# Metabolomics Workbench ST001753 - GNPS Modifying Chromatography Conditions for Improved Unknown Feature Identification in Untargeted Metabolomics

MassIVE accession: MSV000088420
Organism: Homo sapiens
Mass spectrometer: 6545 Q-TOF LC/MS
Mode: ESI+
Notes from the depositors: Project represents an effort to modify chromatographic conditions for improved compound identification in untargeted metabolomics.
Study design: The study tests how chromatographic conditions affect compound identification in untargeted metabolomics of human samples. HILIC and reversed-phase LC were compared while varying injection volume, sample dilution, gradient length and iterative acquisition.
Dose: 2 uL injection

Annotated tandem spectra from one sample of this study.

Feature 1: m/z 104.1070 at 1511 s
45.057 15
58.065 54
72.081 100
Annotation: Ion formula C5H14NO+; adduct and structure open.
Assigned peaks: 72.081 = C4H10N+; 58.065 = C3H8N+

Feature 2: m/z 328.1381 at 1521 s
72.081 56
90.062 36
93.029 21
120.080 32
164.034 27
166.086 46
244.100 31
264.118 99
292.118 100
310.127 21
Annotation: Likely formula C15H21NO7 ([M+H]+, ion C15H22NO7+).
Candidates for C15H21NO7 [M+H]+, with the chance of each: O=CC(NC(Cc1ccccc1)C(=O)O)C(O)C(O)C(O)CO, p=0.31; 2-amino-5,6,7,8,9-pentahydroxy-1-phenylnonane-3,4-dione, NC(Cc1ccccc1)C(=O)C(=O)C(O)C(O)C(O)C(O)CO, p=0.04; something else, p=0.65
Assigned peaks: 310.127 = C15H20NO6+; 292.118 = C15H18NO5+; 166.086 = C9H12NO2+; 164.034 = C8H6NO3+; 120.080 = C8H10N+; 72.081 = C4H10N+

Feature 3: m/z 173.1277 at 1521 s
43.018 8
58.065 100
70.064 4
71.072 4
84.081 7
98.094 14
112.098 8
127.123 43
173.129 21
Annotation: Likely formula C8H16N2O2 ([M+H]+, ion C8H17N2O2+). Likely class: Carboxylic acids and derivatives.
Assigned peaks: 173.129 = C8H17N2O2+ precursor; 127.123 = C7H15N2+; 84.081 = C5H10N+; 58.065 = C3H8N+; 43.018 = C2H3O+

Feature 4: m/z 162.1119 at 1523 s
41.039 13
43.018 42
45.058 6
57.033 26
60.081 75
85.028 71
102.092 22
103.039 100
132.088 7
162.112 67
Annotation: Ion formula C7H16NO3+; adduct and structure open. Likely class: Organonitrogen compounds.
Assigned peaks: 162.112 = C7H16NO3+ precursor; 103.039 = C4H7O3+; 102.092 = C5H12NO+; 85.028 = C4H5O2+; 60.081 = C3H10N+; 57.033 = C3H5O+; 43.018 = C2H3O+; 41.039 = C3H5+

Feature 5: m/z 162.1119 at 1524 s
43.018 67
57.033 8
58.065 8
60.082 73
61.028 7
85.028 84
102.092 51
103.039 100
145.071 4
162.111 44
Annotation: Ion formula C7H16NO3+; adduct and structure open. Likely class: Organonitrogen compounds.
Assigned peaks: 162.111 = C7H16NO3+ precursor; 103.039 = C4H7O3+; 85.028 = C4H5O2+; 61.028 = C2H5O2+; 60.082 = C3H10N+; 58.065 = C3H8N+; 57.033 = C3H5O+; 43.018 = C2H3O+

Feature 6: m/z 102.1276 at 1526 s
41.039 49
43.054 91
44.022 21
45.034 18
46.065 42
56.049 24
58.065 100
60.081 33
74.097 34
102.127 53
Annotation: Ion formula C6H16N+; adduct and structure open. Likely class: Organonitrogen compounds.
Assigned peaks: 102.127 = C6H16N+ precursor; 60.081 = C3H10N+; 58.065 = C3H8N+; 46.065 = C2H8N+; 43.054 = C3H7+; 41.039 = C3H5+

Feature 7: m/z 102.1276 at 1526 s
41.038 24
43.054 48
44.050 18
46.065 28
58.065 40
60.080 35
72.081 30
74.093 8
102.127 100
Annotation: Ion formula C6H16N+; adduct and structure open. Likely class: Organonitrogen compounds.
Assigned peaks: 102.127 = C6H16N+ precursor; 72.081 = C4H10N+; 60.080 = C3H10N+; 58.065 = C3H8N+; 46.065 = C2H8N+; 44.050 = C2H6N+; 43.054 = C3H7+; 41.038 = C3H5+

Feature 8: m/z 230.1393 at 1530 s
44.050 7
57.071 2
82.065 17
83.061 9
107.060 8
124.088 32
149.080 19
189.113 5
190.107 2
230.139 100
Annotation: Ion formula C12H16N5+; adduct and structure open. Likely class: Diazines.
Assigned peaks: 230.139 = C12H16N5+ precursor; 190.107 = C9H12N5+; 189.113 = C10H13N4+; 124.088 = C6H10N3+; 107.060 = C6H7N2+; 83.061 = C4H7N2+; 82.065 = C5H8N+; 44.050 = C2H6N+

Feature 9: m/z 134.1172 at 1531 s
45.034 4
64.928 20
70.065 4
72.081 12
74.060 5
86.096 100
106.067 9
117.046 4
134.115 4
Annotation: Likely formula C6H15NO2 ([M+H]+, ion C6H16NO2+).
Assigned peaks: 86.096 = C5H12N+; 74.060 = C3H8NO+; 72.081 = C4H10N+; 45.034 = C2H5O+

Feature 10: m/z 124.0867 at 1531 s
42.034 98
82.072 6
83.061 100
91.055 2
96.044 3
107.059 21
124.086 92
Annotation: Ion formula C6H10N3+; adduct and structure open. May be an in-source fragment.
Assigned peaks: 124.086 = C6H10N3+ precursor; 107.059 = C6H7N2+; 83.061 = C4H7N2+; 42.034 = C2H4N+

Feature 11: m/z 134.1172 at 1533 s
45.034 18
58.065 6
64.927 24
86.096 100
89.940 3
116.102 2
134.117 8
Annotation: Likely formula C6H15NO2 ([M+H]+, ion C6H16NO2+).
Assigned peaks: 134.117 = C6H16NO2+ precursor; 86.096 = C5H12N+; 58.065 = C3H8N+; 45.034 = C2H5O+

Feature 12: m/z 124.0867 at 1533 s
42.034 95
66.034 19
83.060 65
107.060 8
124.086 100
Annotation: Ion formula C6H10N3+; adduct and structure open. May be an in-source fragment.
Assigned peaks: 124.086 = C6H10N3+ precursor; 107.060 = C6H7N2+; 83.060 = C4H7N2+; 66.034 = C4H4N+; 42.034 = C2H4N+

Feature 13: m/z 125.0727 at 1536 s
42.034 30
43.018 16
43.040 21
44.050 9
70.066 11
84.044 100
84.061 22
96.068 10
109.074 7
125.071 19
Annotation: Ion formula C6H9N2O+; adduct and structure open.
Assigned peaks: 125.071 = C6H9N2O+ precursor; 84.044 = C4H6NO+; 44.050 = C2H6N+; 43.018 = C2H3O+; 42.034 = C2H4N+

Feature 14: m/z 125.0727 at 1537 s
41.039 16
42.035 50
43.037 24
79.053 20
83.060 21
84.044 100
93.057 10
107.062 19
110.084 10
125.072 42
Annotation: Ion formula C6H9N2O+; adduct and structure open.
Assigned peaks: 125.072 = C6H9N2O+ precursor; 84.044 = C4H6NO+; 83.060 = C4H7N2+; 42.035 = C2H4N+; 41.039 = C3H5+

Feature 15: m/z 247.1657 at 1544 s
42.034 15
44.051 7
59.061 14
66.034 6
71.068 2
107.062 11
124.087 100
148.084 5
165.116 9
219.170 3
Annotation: Ion formula C12H19N6+; adduct and structure open.
Assigned peaks: 124.087 = C6H10N3+; 66.034 = C4H4N+; 59.061 = C2H7N2+; 42.034 = C2H4N+

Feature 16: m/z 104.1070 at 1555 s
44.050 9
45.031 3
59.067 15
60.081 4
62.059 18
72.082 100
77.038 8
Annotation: Ion formula C5H14NO+; adduct and structure open.
Assigned peaks: 72.082 = C4H10N+; 44.050 = C2H6N+

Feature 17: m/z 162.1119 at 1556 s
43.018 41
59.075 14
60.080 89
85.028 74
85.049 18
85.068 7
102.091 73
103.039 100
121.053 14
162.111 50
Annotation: Ion formula C7H16NO3+; adduct and structure open. Likely class: Organonitrogen compounds.
Assigned peaks: 162.111 = C7H16NO3+ precursor; 103.039 = C4H7O3+; 102.091 = C5H12NO+; 85.028 = C4H5O2+; 60.080 = C3H10N+; 43.018 = C2H3O+

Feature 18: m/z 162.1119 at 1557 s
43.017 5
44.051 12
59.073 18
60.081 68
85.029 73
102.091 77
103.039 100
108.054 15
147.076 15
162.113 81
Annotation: Ion formula C7H16NO3+; adduct and structure open. Likely class: Organonitrogen compounds.
Assigned peaks: 162.113 = C7H16NO3+ precursor; 103.039 = C4H7O3+; 102.091 = C5H12NO+; 85.029 = C4H5O2+; 60.081 = C3H10N+; 43.017 = C2H3O+

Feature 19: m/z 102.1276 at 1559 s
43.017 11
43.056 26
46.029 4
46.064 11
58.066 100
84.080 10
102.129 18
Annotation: Likely formula C6H15N ([M+H]+, ion C6H16N+). Likely class: Organonitrogen compounds.
Candidates for C6H15N [M+H]+, with the chance of each: Triethylamine, CCN(CC)CC, p=0.10; Dipropylamine, CCCNCCC, p=0.07; hexylamine, CCCCCCN, p=0.05; Diisopropylamine, CC(C)NC(C)C, p=0.04; something else, p=0.74
Assigned peaks: 58.066 = C3H8N+; 46.064 = C2H8N+

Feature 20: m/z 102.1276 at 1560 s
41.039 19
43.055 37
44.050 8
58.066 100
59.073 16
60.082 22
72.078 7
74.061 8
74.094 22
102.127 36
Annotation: Likely formula C6H15N ([M+H]+, ion C6H16N+). Likely class: Organonitrogen compounds.
Candidates for C6H15N [M+H]+, with the chance of each: hexylamine, CCCCCCN, p=0.15; Dipropylamine, CCCNCCC, p=0.04; something else, p=0.81
Assigned peaks: 102.127 = C6H16N+ precursor; 58.066 = C3H8N+; 44.050 = C2H6N+; 43.055 = C3H7+; 41.039 = C3H5+

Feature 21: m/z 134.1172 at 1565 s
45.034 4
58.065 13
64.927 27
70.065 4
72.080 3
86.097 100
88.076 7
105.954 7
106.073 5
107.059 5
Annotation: Likely formula C6H15NO2 ([M+H]+, ion C6H16NO2+).
Assigned peaks: 88.076 = C4H10NO+; 86.097 = C5H12N+; 70.065 = C4H8N+; 58.065 = C3H8N+

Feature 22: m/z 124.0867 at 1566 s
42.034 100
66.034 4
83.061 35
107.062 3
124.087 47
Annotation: Ion formula C6H10N3+; adduct and structure open.
Assigned peaks: 124.087 = C6H10N3+ precursor; 83.061 = C4H7N2+; 42.034 = C2H4N+

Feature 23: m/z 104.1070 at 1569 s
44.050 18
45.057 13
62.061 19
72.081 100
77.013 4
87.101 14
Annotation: Ion formula C5H14NO+; adduct and structure open.
Assigned peaks: 72.081 = C4H10N+; 62.061 = C2H8NO+; 44.050 = C2H6N+

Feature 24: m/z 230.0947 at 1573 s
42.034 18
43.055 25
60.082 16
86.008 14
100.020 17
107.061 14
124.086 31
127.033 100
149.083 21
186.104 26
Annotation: Ion formula C9H16N3O2S+; adduct and structure open. Likely class: Carboxylic acids and derivatives.
Assigned peaks: 149.083 = C9H11NO+•; 127.033 = C5H7N2S+; 124.086 = C6H10N3+; 60.082 = C3H10N+; 43.055 = C3H7+; 42.034 = C2H4N+

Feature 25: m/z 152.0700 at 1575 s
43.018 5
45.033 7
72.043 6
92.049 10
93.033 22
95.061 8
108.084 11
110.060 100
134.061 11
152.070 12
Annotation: Tentative: Acetaminophen (C8H9NO2, [M+H]+), CC(=O)Nc1ccc(O)cc1, or a close isomer. Ambiguous: 2-Acetamidophenol (CC(=O)Nc1ccccc1O) fits too. Belongs to Benzenoids > Phenols.
Assigned peaks: 152.070 = C8H10NO2+ precursor; 134.061 = C8H8NO+; 110.060 = C6H8NO+; 93.033 = C6H5O+; 92.049 = C6H6N+; 43.018 = C2H3O+

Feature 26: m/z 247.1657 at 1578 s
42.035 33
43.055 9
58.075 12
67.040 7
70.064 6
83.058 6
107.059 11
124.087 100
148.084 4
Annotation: Ion formula C12H19N6+; adduct and structure open.
Assigned peaks: 124.087 = C6H10N3+; 107.059 = C6H7N2+; 70.064 = C4H8N+; 43.055 = C3H7+

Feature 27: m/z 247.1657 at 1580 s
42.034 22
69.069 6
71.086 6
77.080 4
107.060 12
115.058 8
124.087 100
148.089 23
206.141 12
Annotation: Ion formula C12H19N6+; adduct and structure open.
Assigned peaks: 206.141 = C10H16N5+; 124.087 = C6H10N3+; 107.060 = C6H7N2+; 71.086 = C5H11+; 69.069 = C5H9+; 42.034 = C2H4N+

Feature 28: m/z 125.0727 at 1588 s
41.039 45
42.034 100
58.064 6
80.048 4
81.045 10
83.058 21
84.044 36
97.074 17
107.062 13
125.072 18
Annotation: Ion formula C6H9N2O+; adduct and structure open.
Assigned peaks: 84.044 = C4H6NO+; 81.045 = C4H5N2+; 42.034 = C2H4N+; 41.039 = C3H5+

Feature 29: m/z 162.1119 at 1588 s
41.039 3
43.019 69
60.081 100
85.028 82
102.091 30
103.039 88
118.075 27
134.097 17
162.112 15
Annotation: Ion formula C7H16NO3+; adduct and structure open. Likely class: Organonitrogen compounds.
Assigned peaks: 162.112 = C7H16NO3+ precursor; 103.039 = C4H7O3+; 102.091 = C5H12NO+; 85.028 = C4H5O2+; 60.081 = C3H10N+; 43.019 = C2H3O+

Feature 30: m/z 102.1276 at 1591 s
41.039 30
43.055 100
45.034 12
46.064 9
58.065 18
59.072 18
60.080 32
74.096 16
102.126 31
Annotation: Ion formula C6H16N+; adduct and structure open. Likely class: Organonitrogen compounds.
Assigned peaks: 74.096 = C4H12N+; 60.080 = C3H10N+; 58.065 = C3H8N+; 43.055 = C3H7+; 41.039 = C3H5+

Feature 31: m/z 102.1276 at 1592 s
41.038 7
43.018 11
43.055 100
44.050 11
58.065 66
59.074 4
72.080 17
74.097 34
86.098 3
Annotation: Ion formula C6H16N+; adduct and structure open. Likely class: Organonitrogen compounds.
Assigned peaks: 74.097 = C4H12N+; 72.080 = C4H10N+; 58.065 = C3H8N+; 44.050 = C2H6N+; 43.055 = C3H7+; 41.038 = C3H5+

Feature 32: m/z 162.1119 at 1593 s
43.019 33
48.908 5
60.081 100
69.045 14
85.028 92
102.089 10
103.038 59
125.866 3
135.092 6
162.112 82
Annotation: Ion formula C7H16NO3+; adduct and structure open. Likely class: Organonitrogen compounds.
Assigned peaks: 162.112 = C7H16NO3+ precursor; 103.038 = C4H7O3+; 85.028 = C4H5O2+; 60.081 = C3H10N+; 43.019 = C2H3O+

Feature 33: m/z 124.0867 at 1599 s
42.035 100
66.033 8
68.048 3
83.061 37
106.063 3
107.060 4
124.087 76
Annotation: Ion formula C6H10N3+; adduct and structure open.
Assigned peaks: 124.087 = C6H10N3+ precursor; 83.061 = C4H7N2+; 42.035 = C2H4N+

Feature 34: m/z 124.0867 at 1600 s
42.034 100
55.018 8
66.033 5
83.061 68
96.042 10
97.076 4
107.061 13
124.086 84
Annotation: Ion formula C6H10N3+; adduct and structure open.
Assigned peaks: 124.086 = C6H10N3+ precursor; 107.061 = C6H7N2+; 97.076 = C5H9N2+; 83.061 = C4H7N2+; 66.033 = C4H4N+; 42.034 = C2H4N+

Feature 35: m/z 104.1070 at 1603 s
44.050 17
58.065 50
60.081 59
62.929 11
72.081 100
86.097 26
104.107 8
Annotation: Ion formula C5H14NO+; adduct and structure open. Likely class: Organonitrogen compounds.
Assigned peaks: 104.107 = C5H14NO+ precursor; 86.097 = C5H12N+; 72.081 = C4H10N+; 60.081 = C3H10N+; 58.065 = C3H8N+; 44.050 = C2H6N+

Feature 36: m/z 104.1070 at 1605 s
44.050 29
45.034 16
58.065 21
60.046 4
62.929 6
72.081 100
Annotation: Ion formula C5H14NO+; adduct and structure open.
Assigned peaks: 72.081 = C4H10N+; 58.065 = C3H8N+; 45.034 = C2H5O+; 44.050 = C2H6N+

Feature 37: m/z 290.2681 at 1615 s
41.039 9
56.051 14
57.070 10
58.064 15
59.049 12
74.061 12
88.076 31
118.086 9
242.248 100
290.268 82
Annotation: Ion formula C16H36NO3+; adduct and structure open. Likely class: Organonitrogen compounds.
Candidates for C16H35NO3 [M+H]+, with the chance of each: N,N-bis(2-hydroxyethyl)dodecan-1-amine oxide, CCCCCCCCCCCC[N+]([O-])(CCO)CCO, p=0.52; something else, p=0.48
Assigned peaks: 290.268 = C16H36NO3+ precursor; 242.248 = C15H32NO+; 118.086 = C5H12NO2+; 88.076 = C4H10NO+; 74.061 = C3H8NO+; 59.049 = C3H7O+; 58.064 = C3H8N+; 57.070 = C4H9+; 41.039 = C3H5+

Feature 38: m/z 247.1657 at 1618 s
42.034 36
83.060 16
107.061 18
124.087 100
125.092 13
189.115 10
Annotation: Ion formula C12H19N6+; adduct and structure open.
Assigned peaks: 124.087 = C6H10N3+; 107.061 = C6H7N2+; 83.060 = C4H7N2+; 42.034 = C2H4N+
